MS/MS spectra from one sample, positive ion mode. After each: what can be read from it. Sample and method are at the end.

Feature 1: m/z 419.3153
57.070 60 C4H9+
58.073 7
65.039 12 C5H5+
71.084 16
93.034 80 C6H5O+
121.028 39 C7H5O2+
122.034 8
149.023 100 C8H5O3+
150.026 6
Annotation: C26H42O4, seen as [M+H]+. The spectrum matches Diisononyl phthalate, CC(C)CCCCCCOC(=O)c1ccccc1C(=O)OCCCCCCC(C)C (MSI level 2). A positional isomer or stereoisomer could give the same spectrum. (Benzenoids / Benzene and substituted derivatives). Eluted at 10.3 min.

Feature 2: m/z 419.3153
57.070 47 C4H9+
71.086 84 C5H11+
72.089 4
85.101 47 C6H13+
89.059 4
149.023 100 C8H5O3+
150.025 13
Annotation: C26H43O4+ fits the precursor and fragments; [M+H]+ of C26H42O4. Structure not assigned. Eluted at 10.1 min.

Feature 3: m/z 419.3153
57.070 50 C4H9+
59.049 6
71.085 51 C5H11+
72.088 5
85.101 7 C6H13+
93.068 4
109.065 5
149.023 100 C8H5O3+
150.023 5
151.027 9
Annotation: Neutral formula C26H42O4 ([M+H]+); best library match Diisononyl phthalate, SMILES CC(C)CCCCCCOC(=O)c1ccccc1C(=O)OCCCCCCC(C)C. Regioisomers cannot be ruled out by MS2. (Benzene and substituted derivatives). Eluted at 10.3 min.

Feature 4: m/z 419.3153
55.054 9
57.070 72 C4H9+
65.038 41 C5H5+
66.042 11
83.084 5
93.033 10 C6H5O+
94.026 4
121.027 54
149.023 100 C8H5O3+
150.023 8
Annotation: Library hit: Diisononyl phthalate; C26H42O4; [M+H]+; CC(C)CCCCCCOC(=O)c1ccccc1C(=O)OCCCCCCC(C)C. No standard was run, so an isomer is possible. (Benzenoids / Benzene and substituted derivatives). Eluted at 10.3 min.

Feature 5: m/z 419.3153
55.055 25
57.070 69 C4H9+
58.072 27
65.038 15 C5H5+
71.087 23
93.034 57 C6H5O+
121.028 78 C7H5O2+
143.086 15
149.023 100 C8H5O3+
150.024 19
Annotation: Putatively Diisononyl phthalate (C26H42O4, [M+H]+): C(CCCC(C)C)CCOC(=O)c1ccccc1C(=O)OCCCCCCC(C)C A positional isomer or stereoisomer could give the same spectrum. Compound class: Benzenoids > Benzene and substituted derivatives. Eluted at 10.4 min.

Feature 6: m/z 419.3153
57.070 100 C4H9+
69.071 11 C5H9+
71.085 71 C5H11+
72.088 8
85.101 17 C6H13+
143.087 4
149.022 99 C8H5O3+
150.025 19
375.350 8
378.161 4
Annotation: Formula C26H42O4 ([M+H]+), rings plus double bonds: 6. No structure assigned. Eluted at 9.3 min.

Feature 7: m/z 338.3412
55.054 100 C4H7+
57.070 35 C4H9+
67.053 24 C5H7+
69.070 62 C5H9+
72.044 27 C3H6NO+
83.085 15 C6H11+
93.072 17
96.079 18
121.102 17 C9H13+
164.042 16
Annotation: C22H44NO+; most likely C22H43NO as [M+H]+. No structure assigned. Confidence 0.97. Eluted at 8.8 min.

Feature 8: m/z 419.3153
57.070 47 C4H9+
71.086 17 C5H11+
93.033 53 C6H5O+
121.028 56 C7H5O2+
149.023 100 C8H5O3+
150.025 11
Annotation: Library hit: Diisononyl phthalate; C26H42O4; [M+H]+; CC(C)CCCCCCOC(=O)c1ccccc1C(=O)OCCCCCCC(C)C. Stereochemistry is not determined. (Benzenoids / Benzene and substituted derivatives). Eluted at 10.5 min.

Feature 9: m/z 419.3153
57.070 69 C4H9+
58.073 9
65.039 9 C5H5+
71.085 48 C5H11+
83.086 7
85.102 32 C6H13+
93.069 8
121.028 5
137.131 6
149.024 100
Annotation: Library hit: Diisononyl phthalate; C26H42O4; [M+H]+; CC(C)CCCCCCOC(=O)c1ccccc1C(=O)OCCCCCCC(C)C. Could also be Maxacalcitol (C=C1C(=CC=C2CCCC3(C)C2CCC3C(C)OCCC(C)(C)O)CC(O)CC1O). (Benzenoids / Benzene and substituted derivatives). Eluted at 9.3 min.

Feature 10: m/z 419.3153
57.069 23 C4H9+
69.045 6
71.085 42 C5H11+
72.089 6
85.101 32 C6H13+
109.101 7
121.029 10 C7H5O2+
149.023 100 C8H5O3+
150.026 14
Annotation: Diisononyl phthalate, C26H42O4, [M+H]+, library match (level 2). SMILES CC(C)CCCCCCOC(=O)c1ccccc1C(=O)OCCCCCCC(C)C No standard was run, so an isomer is possible. Compound class: Benzenoids / Benzene and substituted derivatives. Eluted at 10.2 min.

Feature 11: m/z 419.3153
55.056 9
57.070 93 C4H9+
65.038 38 C5H5+
66.043 7
71.085 10 C5H11+
93.034 23 C6H5O+
94.036 16
121.027 38
149.023 100 C8H5O3+
150.025 17
Annotation: [M+H]+ of Diisononyl phthalate (C26H42O4); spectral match. CC(C)CCCCCCOC(=O)c1ccccc1C(=O)OCCCCCCC(C)C No standard was run, so an isomer is possible. Compound class: Benzenoids / Benzene and substituted derivatives. Eluted at 10.2 min.

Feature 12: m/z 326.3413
56.050 29 C3H6N+
57.070 54 C4H9+
58.066 5 C3H8N+
71.085 23 C5H11+
74.060 100 C3H8NO+
87.068 9
89.070 8
107.083 5
148.041 9
195.115 8
Annotation: Ion formula C21H44NO+; adduct and structure open. Confidence 1.00. Eluted at 9.4 min.

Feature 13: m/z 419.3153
57.070 40 C4H9+
58.073 6
71.086 100 C5H11+
85.101 63 C6H13+
121.027 4 C7H5O2+
127.146 4
149.023 100 C8H5O3+
150.027 11
Annotation: Formula only (level 4): C26H42O4, [M+H]+. Eluted at 10.1 min.

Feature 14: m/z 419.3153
57.070 100 C4H9+
67.055 11
71.085 54 C5H11+
73.028 11
85.101 16 C6H13+
93.035 19
95.087 10
121.028 37 C7H5O2+
149.023 44 C8H5O3+
255.197 13
Annotation: Level 2: Diisononyl phthalate | C26H42O4 | [M+H]+ | CC(C)CCCCCCOC(=O)c1ccccc1C(=O)OCCCCCCC(C)C A positional isomer or stereoisomer could give the same spectrum. Class: Benzenoids > Benzene and substituted derivatives. Eluted at 10.5 min.

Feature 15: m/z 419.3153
55.055 5
57.070 74 C4H9+
71.086 58 C5H11+
85.100 9 C6H13+
121.027 9
149.023 100 C8H5O3+
150.026 13
152.107 8
Annotation: Diisononyl phthalate, C26H42O4, [M+H]+, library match (level 2). SMILES CC(C)CCCCCCOC(=O)c1ccccc1C(=O)OCCCCCCC(C)C Stereochemistry is not determined. Compound class: Benzene and substituted derivatives. Eluted at 10.3 min.

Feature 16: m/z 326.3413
55.055 12 C4H7+
56.049 10 C3H6N+
57.070 100 C4H9+
58.066 20
71.084 12
74.061 20 C3H8NO+
106.072 17
142.076 6
297.116 6
Annotation: Ion formula C21H44NO+; adduct and structure open. Confidence 1.00. Eluted at 9.4 min.

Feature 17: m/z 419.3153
57.070 81 C4H9+
58.076 6
71.085 100 C5H11+
85.101 28 C6H13+
93.032 11
121.028 12 C7H5O2+
148.996 7
149.023 91 C8H5O3+
208.140 5
Annotation: Level 2: Diisononyl phthalate | C26H42O4 | [M+H]+ | CC(C)CCCCCCOC(=O)c1ccccc1C(=O)OCCCCCCC(C)C Isomers are not excluded. (Benzenoids / Benzene and substituted derivatives). Eluted at 9.4 min.

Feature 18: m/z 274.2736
55.054 55 C4H7+
57.032 23
57.070 100 C4H9+
59.050 13
91.051 51
226.095 8
Annotation: Ion formula C16H36NO2+; adduct and structure open. Confidence 1.00. Eluted at 9.2 min.

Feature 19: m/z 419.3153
55.053 22
57.070 100 C4H9+
65.038 55 C5H5+
67.053 18
72.090 19
93.033 40 C6H5O+
121.027 42
122.035 9
130.077 22
149.023 98 C8H5O3+
Annotation: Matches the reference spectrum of Diisononyl phthalate. Formula C26H42O4, ion [M+H]+, structure C(CCCOC(=O)c1ccccc1C(=O)OCCCCCCC(C)C)CCC(C)C. Regioisomers cannot be ruled out by MS2. Belongs to Benzene and substituted derivatives. Eluted at 10.4 min.

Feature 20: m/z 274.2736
57.069 78 C4H9+
58.064 40
69.071 30 C5H9+
70.066 100
71.084 44
77.038 44
87.044 29 C4H7O2+
88.076 67
103.055 23
106.086 42
Annotation: Ion formula C16H36NO2+; adduct and structure open. Confidence 0.99. Eluted at 9.0 min.

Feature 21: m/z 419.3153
56.056 7
57.070 28 C4H9+
65.039 31 C5H5+
71.087 25
93.033 38 C6H5O+
105.032 6
107.086 9
121.027 56 C7H5O2+
135.080 10
149.023 100 C8H5O3+
Annotation: [M+H]+, C26H42O4, CC(C)CCCCCCOC(=O)c1ccccc1C(=O)OCCCCCCC(C)C, Diisononyl phthalate [level 2] Stereochemistry is not determined. Compound class: Benzene and substituted derivatives. Eluted at 10.3 min.

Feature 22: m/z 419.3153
57.071 28 C4H9+
58.073 7
65.039 12
69.068 11
71.086 32 C5H11+
85.101 18 C6H13+
121.027 13
149.024 100 C8H5O3+
183.114 5
Annotation: Diisononyl phthalate, C26H42O4, [M+H]+, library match (level 2). SMILES CC(C)CCCCCCOC(=O)c1ccccc1C(=O)OCCCCCCC(C)C Isomers are not excluded. Class: Benzenoids / Benzene and substituted derivatives. Eluted at 10.5 min.

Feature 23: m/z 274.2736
57.069 100 C4H9+
71.989 9
83.086 21 C6H11+
89.079 52
129.070 28
155.118 29
Annotation: Ion formula C16H36NO2+; adduct and structure open. Confidence 0.97. Eluted at 10.2 min.

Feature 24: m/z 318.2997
57.071 100 C4H9+
70.063 31
71.085 31 C5H11+
79.053 4 C6H7+
305.210 11
Annotation: Ion formula C18H40NO3+; adduct and structure open. Confidence 1.00. Eluted at 8.9 min.
Possible structures for C18H36O3 [M+NH4]+ (probability): 2-hydroxyoctadecanoate, CCCCCCCCCCCCCCCCC(O)C(=O)O 25%; 10(S)-Hydroxyoctadecanoic acid, CCCCCCCCC(O)CCCCCCCCC(=O)O 11%; 6-hydroxyhexyl dodecanoate, CCCCCCCCCCCC(=O)OCCCCCCO 11%; ethyl 11-hydroxyhexadecanoate, CCCCCC(O)CCCCCCCCCC(=O)OCC 8%; CCCCCCCCOC(=O)CCCCCCCCCO (in silico) 3%; something else 42%

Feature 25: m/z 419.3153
57.069 53 C4H9+
71.085 56 C5H11+
72.091 9
73.028 6
85.103 7
121.026 6
135.126 5
149.022 100 C8H5O3+
Annotation: Putatively Diisononyl phthalate (C26H42O4, [M+H]+): O=C(OCCCCCCC(C)C)c1ccccc1C(=O)OCCCCCCC(C)C Stereochemistry is not determined. Class: Benzenoids > Benzene and substituted derivatives. Eluted at 10.4 min.

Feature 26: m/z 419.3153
57.070 49 C4H9+
69.070 4
71.085 49 C5H11+
85.101 28 C6H13+
89.060 9
121.028 9 C7H5O2+
149.023 100 C8H5O3+
150.027 8
163.149 7
Annotation: Level 2: Diisononyl phthalate | C26H42O4 | [M+H]+ | CC(C)CCCCCCOC(=O)c1ccccc1C(=O)OCCCCCCC(C)C Stereochemistry is not determined. Compound class: Benzenoids > Benzene and substituted derivatives. Eluted at 10.4 min.

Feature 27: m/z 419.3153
57.070 68 C4H9+
71.085 66 C5H11+
85.101 6
93.034 9 C6H5O+
122.031 5
149.023 100 C8H5O3+
150.025 17
Annotation: C26H42O4, seen as [M+H]+. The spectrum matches Diisononyl phthalate, CC(C)CCCCCCOC(=O)c1ccccc1C(=O)OCCCCCCC(C)C (MSI level 2). Isomers are not excluded. (Benzene and substituted derivatives). Eluted at 10.3 min.

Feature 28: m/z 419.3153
57.070 43 C4H9+
65.039 4
71.086 40 C5H11+
85.101 10 C6H13+
121.028 6 C7H5O2+
149.023 100 C8H5O3+
150.026 11
Annotation: [M+H]+, C26H42O4, CC(C)CCCCCCOC(=O)c1ccccc1C(=O)OCCCCCCC(C)C, Diisononyl phthalate [level 2] No standard was run, so an isomer is possible. (Benzenoids > Benzene and substituted derivatives). Eluted at 9.9 min.

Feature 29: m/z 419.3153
57.070 48 C4H9+
71.085 30 C5H11+
84.089 5
85.101 16 C6H13+
93.069 4
121.027 16 C7H5O2+
149.023 100 C8H5O3+
150.024 11
251.044 5
Annotation: [M+H]+ of Diisononyl phthalate (C26H42O4); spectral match. CC(C)CCCCCCOC(=O)c1ccccc1C(=O)OCCCCCCC(C)C No standard was run, so an isomer is possible. Belongs to Benzene and substituted derivatives. Eluted at 10.1 min.

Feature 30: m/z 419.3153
57.070 34 C4H9+
65.038 19 C5H5+
93.032 25
94.036 6
121.029 43 C7H5O2+
149.023 100 C8H5O3+
150.026 17
Annotation: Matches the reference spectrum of Diisononyl phthalate. Formula C26H42O4, ion [M+H]+, structure CC(C)CCCCCCOC(=O)c1ccccc1C(=O)OCCCCCCC(C)C. Stereochemistry is not determined. Class: Benzene and substituted derivatives. Eluted at 10.2 min.

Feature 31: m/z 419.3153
55.054 14
57.070 31 C4H9+
58.075 5
71.085 42 C5H11+
81.069 6
85.101 20 C6H13+
93.031 17
121.027 6
149.022 100 C8H5O3+
150.025 10
Annotation: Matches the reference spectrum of Diisononyl phthalate. Formula C26H42O4, ion [M+H]+, structure CC(C)CCCCCCOC(=O)c1ccccc1C(=O)OCCCCCCC(C)C. Stereochemistry is not determined. Belongs to Benzene and substituted derivatives. Eluted at 10.4 min.

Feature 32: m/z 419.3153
57.070 100 C4H9+
71.085 71 C5H11+
72.088 10
73.028 9
85.102 28 C6H13+
121.028 8 C7H5O2+
149.023 40 C8H5O3+
150.027 4
Annotation: [M+H]+, C26H42O4, CC(C)CCCCCCOC(=O)c1ccccc1C(=O)OCCCCCCC(C)C, Diisononyl phthalate [level 2] Regioisomers cannot be ruled out by MS2. Class: Benzenoids / Benzene and substituted derivatives. Eluted at 9.3 min.

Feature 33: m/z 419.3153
55.054 25
57.070 82 C4H9+
65.039 67 C5H5+
71.084 32
93.016 10
93.033 44 C6H5O+
121.028 77 C7H5O2+
149.023 100 C8H5O3+
150.027 31
184.110 8
Annotation: Neutral formula C26H42O4 ([M+H]+); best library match Diisononyl phthalate, SMILES CC(C)CCCCCCOC(=O)c1ccccc1C(=O)OCCCCCCC(C)C. No standard was run, so an isomer is possible. (Benzenoids > Benzene and substituted derivatives). Eluted at 10.5 min.

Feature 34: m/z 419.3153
57.070 61 C4H9+
71.019 4
71.085 40 C5H11+
85.101 31 C6H13+
149.023 100 C8H5O3+
150.024 7
151.031 7
Annotation: [M+H]+, C26H42O4, CC(C)CCCCCCOC(=O)c1ccccc1C(=O)OCCCCCCC(C)C, Diisononyl phthalate [level 2] No standard was run, so an isomer is possible. Compound class: Benzene and substituted derivatives. Eluted at 10.2 min.

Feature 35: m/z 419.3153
57.070 100 C4H9+
65.039 34 C5H5+
93.034 50 C6H5O+
94.037 19
116.059 14
121.028 44 C7H5O2+
122.029 15
129.038 21
149.023 94 C8H5O3+
150.025 19
Annotation: C26H42O4, [M+H]+: Diisononyl phthalate or an isomer (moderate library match). CC(C)CCCCCCOC(=O)c1ccccc1C(=O)OCCCCCCC(C)C. Compound class: Benzenoids > Benzene and substituted derivatives. Eluted at 10.4 min.

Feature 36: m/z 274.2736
55.055 15 C4H7+
56.060 7
57.070 60 C4H9+
58.065 14
70.065 100
88.022 18
88.076 27
112.114 5
191.084 13
220.118 11
Annotation: Ion formula C16H36NO2+; adduct and structure open. Confidence 0.98. Eluted at 9.2 min.

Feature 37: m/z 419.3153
57.070 60 C4H9+
71.086 27 C5H11+
72.089 7
85.101 22 C6H13+
149.023 100 C8H5O3+
150.025 7
Annotation: [M+H]+ of Diisononyl phthalate (C26H42O4); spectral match. C(CCCCC(C)C)COC(=O)c1ccccc1C(=O)OCCCCCCC(C)C Alternative with the same formula: Maxacalcitol (C=C1C(=CC=C2CCCC3(C)C2CCC3C(C)OCCC(C)(C)O)CC(O)CC1O). Compound class: Benzene and substituted derivatives. Eluted at 10.1 min.

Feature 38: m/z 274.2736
57.070 100 C4H9+
84.081 29
105.071 18
132.079 13
143.078 8
Annotation: Ion formula C16H36NO2+; adduct and structure open. Confidence 1.00. Eluted at 9.1 min.

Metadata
Organism or sample type: Tunicata
Instrument: 6545 Q-TOF LC/MS
Preparation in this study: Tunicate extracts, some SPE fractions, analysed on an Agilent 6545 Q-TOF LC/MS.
Material: tunicate
Method: Agilent 6545 Q-TOF LC/MS
Title: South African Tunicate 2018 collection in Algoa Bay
